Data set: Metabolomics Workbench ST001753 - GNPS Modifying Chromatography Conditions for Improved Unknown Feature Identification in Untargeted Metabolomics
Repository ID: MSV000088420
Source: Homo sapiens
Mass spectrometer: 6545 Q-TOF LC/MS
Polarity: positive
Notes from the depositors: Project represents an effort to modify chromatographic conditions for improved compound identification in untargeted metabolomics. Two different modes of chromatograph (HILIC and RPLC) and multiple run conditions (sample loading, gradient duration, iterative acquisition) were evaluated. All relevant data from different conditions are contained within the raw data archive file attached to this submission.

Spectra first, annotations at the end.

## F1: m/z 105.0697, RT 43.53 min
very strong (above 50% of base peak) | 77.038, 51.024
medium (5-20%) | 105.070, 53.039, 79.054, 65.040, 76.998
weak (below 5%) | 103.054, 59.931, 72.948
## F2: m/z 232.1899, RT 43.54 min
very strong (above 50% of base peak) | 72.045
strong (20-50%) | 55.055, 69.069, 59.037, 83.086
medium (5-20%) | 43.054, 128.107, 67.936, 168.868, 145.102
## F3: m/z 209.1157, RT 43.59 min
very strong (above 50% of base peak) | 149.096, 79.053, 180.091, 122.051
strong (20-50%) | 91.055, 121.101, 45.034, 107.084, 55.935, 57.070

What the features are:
F1 (105.0697): Composition C8H9+; not identified further.
Peak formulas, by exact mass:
- m/z 105.070 precursor
- m/z 79.054 C6H7+ (loss of C2H2)
- m/z 77.038 C6H5+ (loss of C2H4)
- m/z 53.039 C4H5+ (loss of C4H4)
- m/z 51.024 C4H3+ (loss of C4H6)
F2 (232.1899): Ion C12H26NO3+, likely [M+H]+ of C12H25NO3; structure open.
Peak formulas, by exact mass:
- m/z 128.107 C7H14NO+
- m/z 83.086 C6H11+
- m/z 72.045 C3H6NO+
- m/z 69.069 C5H9+
- m/z 55.055 C4H7+
- m/z 43.054 C3H7+
F3 (209.1157): Composition C12H17O3+; not identified further.
Peak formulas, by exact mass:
- m/z 149.096 C10H13O+ (loss of C2H4O2)
- m/z 121.101 C9H13+ (loss of C3H4O3)
- m/z 107.084 C8H11+
- m/z 91.055 C7H7+
- m/z 79.053 C6H7+
- m/z 57.070 C4H9+
- m/z 45.034 C2H5O+
